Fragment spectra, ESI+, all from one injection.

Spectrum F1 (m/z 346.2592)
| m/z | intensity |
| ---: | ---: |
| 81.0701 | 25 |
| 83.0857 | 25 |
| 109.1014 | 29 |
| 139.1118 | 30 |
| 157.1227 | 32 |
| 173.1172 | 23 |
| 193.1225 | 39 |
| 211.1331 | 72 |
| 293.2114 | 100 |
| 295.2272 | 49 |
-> C18H36NO5+; most likely C18H32O5 as [M+NH4]+. No structure assigned. Confidence 0.96. tR 3.9 min.

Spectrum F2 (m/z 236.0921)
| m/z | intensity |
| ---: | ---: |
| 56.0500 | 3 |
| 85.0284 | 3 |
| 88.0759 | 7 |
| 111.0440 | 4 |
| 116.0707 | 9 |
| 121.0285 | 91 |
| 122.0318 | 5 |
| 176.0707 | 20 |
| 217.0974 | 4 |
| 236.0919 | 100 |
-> The ion is C12H14NO4+. Confidence 0.99. tR 4.3 min.

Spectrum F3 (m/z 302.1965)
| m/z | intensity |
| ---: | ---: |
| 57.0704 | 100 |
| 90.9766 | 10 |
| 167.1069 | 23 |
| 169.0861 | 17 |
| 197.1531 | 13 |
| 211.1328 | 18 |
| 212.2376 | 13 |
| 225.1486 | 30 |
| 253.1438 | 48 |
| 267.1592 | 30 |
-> C15H28NO5+; most likely C15H24O5 as [M+NH4]+. No structure assigned. Confidence 0.94. tR 4.9 min.

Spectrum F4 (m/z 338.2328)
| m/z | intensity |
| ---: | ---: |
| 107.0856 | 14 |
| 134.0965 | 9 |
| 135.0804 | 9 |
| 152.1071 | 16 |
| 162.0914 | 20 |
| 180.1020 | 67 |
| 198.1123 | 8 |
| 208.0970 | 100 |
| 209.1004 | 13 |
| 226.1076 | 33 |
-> C19H32NO4+; most likely C19H31NO4 as [M+H]+. No structure assigned. Confidence 0.90. tR 5.7 min.

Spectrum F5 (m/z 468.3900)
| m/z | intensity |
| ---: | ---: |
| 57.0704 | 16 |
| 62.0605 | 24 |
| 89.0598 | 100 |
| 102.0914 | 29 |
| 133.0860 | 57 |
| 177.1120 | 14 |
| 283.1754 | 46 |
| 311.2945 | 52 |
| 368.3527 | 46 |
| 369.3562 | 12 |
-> The ion is C24H54NO7+. Class: Organooxygen compounds. Confidence 0.98. tR 5.9 min.

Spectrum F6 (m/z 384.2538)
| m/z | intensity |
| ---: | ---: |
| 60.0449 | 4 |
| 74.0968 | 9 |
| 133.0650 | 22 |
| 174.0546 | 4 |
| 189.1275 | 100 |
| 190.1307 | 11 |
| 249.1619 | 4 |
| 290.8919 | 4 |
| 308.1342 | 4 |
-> C24H34NO3+; most likely C24H30O3 as [M+NH4]+. No structure assigned. Confidence 0.75. tR 6.0 min.

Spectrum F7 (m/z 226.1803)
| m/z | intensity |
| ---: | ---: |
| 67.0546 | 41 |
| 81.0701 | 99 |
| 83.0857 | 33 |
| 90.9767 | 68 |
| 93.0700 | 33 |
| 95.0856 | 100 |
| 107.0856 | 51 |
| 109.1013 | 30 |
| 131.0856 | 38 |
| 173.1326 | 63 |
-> The ion is C13H24NO2+. Confidence 1.00. tR 6.7 min.

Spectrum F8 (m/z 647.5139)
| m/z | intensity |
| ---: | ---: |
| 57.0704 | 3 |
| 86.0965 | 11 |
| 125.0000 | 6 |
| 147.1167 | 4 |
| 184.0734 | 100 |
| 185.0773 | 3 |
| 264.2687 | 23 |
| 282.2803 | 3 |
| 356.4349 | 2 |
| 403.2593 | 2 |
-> sphingomyelin; SM 30:1;O2; C35H71N2O6P; [M+H]+. Sum composition; the individual chains are not resolved. tR 6.7 min.

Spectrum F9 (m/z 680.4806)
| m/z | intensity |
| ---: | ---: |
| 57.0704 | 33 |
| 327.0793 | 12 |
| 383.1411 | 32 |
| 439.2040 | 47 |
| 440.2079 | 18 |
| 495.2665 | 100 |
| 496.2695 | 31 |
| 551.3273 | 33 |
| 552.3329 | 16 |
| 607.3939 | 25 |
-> Tris(2,4-di-tert-butylphenyl)phosphate, CC(C)(C)c1ccc(OP(=O)(Oc2ccc(C(C)(C)C)cc2C(C)(C)C)Oc2ccc(C(C)(C)C)cc2C(C)(C)C)c(C(C)(C)C)c1 or a close isomer (C42H63O4P, [M+NH4]+). Class: Organic phosphoric acids and derivatives. Confidence 0.91. tR 6.9 min.
Possible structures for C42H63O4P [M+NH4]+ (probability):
Tris(2,4-di-tert-butylphenyl)phosphate, CC(C)(C)c1ccc(OP(=O)(Oc2ccc(C(C)(C)C)cc2C(C)(C)C)Oc2ccc(C(C)(C)C)cc2C(C)(C)C)c(C(C)(C)C)c1: 42%
not listed: 58%

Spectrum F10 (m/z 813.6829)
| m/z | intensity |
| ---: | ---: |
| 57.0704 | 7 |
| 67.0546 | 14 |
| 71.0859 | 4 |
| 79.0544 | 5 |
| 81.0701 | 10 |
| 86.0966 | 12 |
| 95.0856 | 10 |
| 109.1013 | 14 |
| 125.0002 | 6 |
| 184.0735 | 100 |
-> SM 42:2;O2, C47H93N2O6P, [M+H]+; sphingomyelin by its class-specific fragments. Sum composition; the individual chains are not resolved. tR 7.0 min.

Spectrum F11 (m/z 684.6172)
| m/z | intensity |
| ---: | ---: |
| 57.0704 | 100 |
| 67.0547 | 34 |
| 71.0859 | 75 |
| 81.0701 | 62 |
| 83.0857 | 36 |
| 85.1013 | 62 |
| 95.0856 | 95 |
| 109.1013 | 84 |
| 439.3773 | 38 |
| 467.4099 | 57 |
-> Ion formula probably C41H82NO6+. tR 7.3 min.

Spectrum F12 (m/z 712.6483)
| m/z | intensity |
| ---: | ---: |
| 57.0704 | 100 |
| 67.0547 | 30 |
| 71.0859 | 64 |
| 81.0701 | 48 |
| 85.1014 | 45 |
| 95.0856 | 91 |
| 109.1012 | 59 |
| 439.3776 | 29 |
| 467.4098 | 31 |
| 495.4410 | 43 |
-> Ion formula probably C43H86NO6+. tR 7.9 min.

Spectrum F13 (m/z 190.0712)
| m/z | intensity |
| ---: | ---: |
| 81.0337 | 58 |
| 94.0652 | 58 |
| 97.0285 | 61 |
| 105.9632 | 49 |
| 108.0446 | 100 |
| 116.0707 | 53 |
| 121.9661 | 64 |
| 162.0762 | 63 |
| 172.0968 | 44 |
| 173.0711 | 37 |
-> The ion is C7H12NO5+. Confidence 0.98. tR 8.6 min.

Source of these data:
Organism: Homo sapiens
Acquired on: Q Exactive
Sample: material: human milk
Accession: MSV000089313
